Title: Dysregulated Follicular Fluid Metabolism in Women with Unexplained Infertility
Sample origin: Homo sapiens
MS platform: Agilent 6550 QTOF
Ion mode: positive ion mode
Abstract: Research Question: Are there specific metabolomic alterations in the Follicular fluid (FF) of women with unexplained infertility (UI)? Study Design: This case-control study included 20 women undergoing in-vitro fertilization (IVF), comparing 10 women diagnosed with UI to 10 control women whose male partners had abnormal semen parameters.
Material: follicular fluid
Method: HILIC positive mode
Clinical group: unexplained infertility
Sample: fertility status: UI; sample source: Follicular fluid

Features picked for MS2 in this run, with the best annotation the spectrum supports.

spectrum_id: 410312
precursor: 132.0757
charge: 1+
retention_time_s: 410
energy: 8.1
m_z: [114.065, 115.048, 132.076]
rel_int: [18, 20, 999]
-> Ion C4H10N3O2+, likely [M+H]+ of C4H9N3O2; structure open. Confidence 0.97.
Possible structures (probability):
- 2,5-Diketopiperazine, OC1=NCC(O)=NC1 as [M+NH4]+, p=7%
- Dioxy-creatinine, CN1CC(O)=NC1=O as [M+NH4]+, p=4%
- 3-Guanidinopropionic acid, NC(N)=NCCC(=O)O as [M+H]+, p=3%
- other, p=86%
Peaks:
- m/z 132.076 C4H10N3O2+ (precursor)
- m/z 115.048 C4H7N2O2+ (loss of NH3)
- m/z 114.065 C4H8N3O+ (loss of H2O)

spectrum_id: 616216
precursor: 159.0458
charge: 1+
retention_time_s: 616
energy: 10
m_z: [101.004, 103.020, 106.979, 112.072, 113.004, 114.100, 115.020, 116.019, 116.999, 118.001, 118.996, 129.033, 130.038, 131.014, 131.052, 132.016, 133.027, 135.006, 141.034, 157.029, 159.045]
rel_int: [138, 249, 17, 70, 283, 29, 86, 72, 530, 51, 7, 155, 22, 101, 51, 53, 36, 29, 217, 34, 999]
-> Composition C7H11O2S+; not identified further. May be an in-source fragment. Confidence 0.92.
Peaks:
- m/z 159.045 C7H11O2S+ (precursor)
- m/z 131.014 C5H7O2S+ (loss of C2H4)
- m/z 116.999 C4H5O2S+ (loss of C3H6)
- m/z 115.020 C5H7OS+ (loss of C2H4O)
- m/z 113.004 C5H5OS+ (loss of C2H6O)
- m/z 103.020 C4H7OS+ (loss of C3H4O)
- m/z 101.004 C4H5OS+ (loss of C3H6O)

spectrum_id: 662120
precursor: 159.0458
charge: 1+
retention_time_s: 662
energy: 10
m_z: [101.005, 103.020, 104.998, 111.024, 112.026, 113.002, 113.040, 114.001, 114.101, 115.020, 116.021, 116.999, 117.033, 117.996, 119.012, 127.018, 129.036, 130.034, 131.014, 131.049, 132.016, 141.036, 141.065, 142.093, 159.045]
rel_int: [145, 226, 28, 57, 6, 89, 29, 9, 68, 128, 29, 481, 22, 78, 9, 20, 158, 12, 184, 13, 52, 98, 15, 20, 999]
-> Composition C7H11O2S+; not identified further. May be an in-source fragment. Confidence 0.92.
Peaks:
- m/z 159.045 C7H11O2S+ (precursor)
- m/z 141.036 C7H9OS+ (loss of H2O)
- m/z 129.036 C6H9OS+ (loss of CH2O)
- m/z 116.999 C4H5O2S+ (loss of C3H6)
- m/z 115.020 C5H7OS+ (loss of C2H4O)
- m/z 113.040 C6H9S+ (loss of CH2O2)
- m/z 103.020 C4H7OS+ (loss of C3H4O)
- m/z 101.005 C4H5OS+ (loss of C3H6O)

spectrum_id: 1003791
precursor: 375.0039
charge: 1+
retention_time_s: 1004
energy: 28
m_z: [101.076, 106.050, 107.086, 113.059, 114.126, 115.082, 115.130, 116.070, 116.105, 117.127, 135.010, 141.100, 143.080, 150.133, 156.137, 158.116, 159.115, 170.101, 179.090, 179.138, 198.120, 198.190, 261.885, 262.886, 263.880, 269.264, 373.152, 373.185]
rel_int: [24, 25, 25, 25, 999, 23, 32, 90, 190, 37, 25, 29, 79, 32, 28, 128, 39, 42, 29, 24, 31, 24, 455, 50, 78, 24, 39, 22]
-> C14H20Br2N2, seen as [M+H]+; assigned to bromhexine, CN(Cc1cc(Br)cc(Br)c1N)C1CCCCC1. Class: Benzene and substituted derivatives. Confidence 1.00.
Possible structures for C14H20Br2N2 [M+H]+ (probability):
- bromhexine, CN(Cc1cc(Br)cc(Br)c1N)C1CCCCC1, p=100%
- other, p=0%
Peaks:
- m/z 114.126 C7H16N+

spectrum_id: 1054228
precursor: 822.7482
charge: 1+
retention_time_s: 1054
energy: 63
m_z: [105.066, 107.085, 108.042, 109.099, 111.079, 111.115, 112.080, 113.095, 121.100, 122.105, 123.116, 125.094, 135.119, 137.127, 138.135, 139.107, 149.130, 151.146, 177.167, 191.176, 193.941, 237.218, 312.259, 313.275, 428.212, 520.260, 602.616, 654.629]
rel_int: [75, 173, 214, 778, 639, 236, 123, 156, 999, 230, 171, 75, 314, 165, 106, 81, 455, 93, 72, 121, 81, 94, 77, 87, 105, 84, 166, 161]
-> Composition C51H100NO6+; not identified further. Class: Glycerolipids. Confidence 0.96.
Peaks:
- m/z 602.616 C41H80NO+
- m/z 151.146 C11H19+
- m/z 149.130 C11H17+
- m/z 125.094 C8H13O+
- m/z 123.116 C9H15+
- m/z 121.100 C9H13+
- m/z 113.095 C7H13O+
- m/z 111.115 C8H15+
- m/z 111.079 C7H11O+
- m/z 109.099 C8H13+
- m/z 107.085 C8H11+

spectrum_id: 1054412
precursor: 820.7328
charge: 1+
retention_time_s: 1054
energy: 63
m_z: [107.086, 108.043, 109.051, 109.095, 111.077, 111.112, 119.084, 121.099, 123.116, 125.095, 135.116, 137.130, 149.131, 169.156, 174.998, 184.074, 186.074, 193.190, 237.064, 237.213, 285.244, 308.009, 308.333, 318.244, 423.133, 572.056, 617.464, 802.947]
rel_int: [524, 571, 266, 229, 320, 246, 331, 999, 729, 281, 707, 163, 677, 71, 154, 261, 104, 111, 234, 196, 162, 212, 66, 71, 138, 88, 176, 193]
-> Composition C51H98NO6+; not identified further. Class: Glycerolipids. Confidence 0.93.
Peaks:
- m/z 186.074 C8H12NO4+
- m/z 184.074 C12H10NO+
- m/z 149.131 C11H17+
- m/z 137.130 C10H17+
- m/z 135.116 C10H15+
- m/z 125.095 C8H13O+
- m/z 123.116 C9H15+
- m/z 121.099 C9H13+
- m/z 119.084 C9H11+

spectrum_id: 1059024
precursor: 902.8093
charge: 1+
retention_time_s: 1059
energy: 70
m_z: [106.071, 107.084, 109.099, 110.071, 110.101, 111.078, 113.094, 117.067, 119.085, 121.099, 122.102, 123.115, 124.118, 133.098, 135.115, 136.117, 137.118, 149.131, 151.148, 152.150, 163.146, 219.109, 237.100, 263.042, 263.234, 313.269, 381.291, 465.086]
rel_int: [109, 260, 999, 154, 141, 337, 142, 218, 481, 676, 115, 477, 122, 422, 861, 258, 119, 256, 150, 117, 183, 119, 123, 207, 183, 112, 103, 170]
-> Tentative composition C57H108NO6+.
Peaks:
- m/z 263.234 C18H31O+
- m/z 163.146 C12H19+
- m/z 149.131 C11H17+
- m/z 135.115 C10H15+
- m/z 123.115 C9H15+
- m/z 121.099 C9H13+
- m/z 119.085 C9H11+
- m/z 111.078 C7H11O+
- m/z 109.099 C8H13+
- m/z 107.084 C8H11+

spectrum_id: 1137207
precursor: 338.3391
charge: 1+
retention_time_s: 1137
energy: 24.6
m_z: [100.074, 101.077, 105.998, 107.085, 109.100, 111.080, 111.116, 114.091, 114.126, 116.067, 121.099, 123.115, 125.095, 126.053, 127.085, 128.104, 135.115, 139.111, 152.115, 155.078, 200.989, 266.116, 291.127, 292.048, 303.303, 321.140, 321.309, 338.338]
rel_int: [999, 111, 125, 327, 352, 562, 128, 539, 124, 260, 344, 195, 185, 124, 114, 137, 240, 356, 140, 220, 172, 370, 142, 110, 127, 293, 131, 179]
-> Composition C22H44NO+; not identified further. Confidence 0.99.
Peaks:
- m/z 338.338 C22H44NO+ (precursor)
- m/z 139.111 C9H15O+ (loss of C13H29N)
- m/z 135.115 C10H15+
- m/z 125.095 C8H13O+
- m/z 123.115 C9H15+
- m/z 121.099 C9H13+
- m/z 114.126 C7H16N+
- m/z 114.091 C6H12NO+
- m/z 111.116 C8H15+
- m/z 111.080 C7H11O+
- m/z 109.100 C8H13+
- m/z 107.085 C8H11+
- m/z 100.074 C5H10NO+
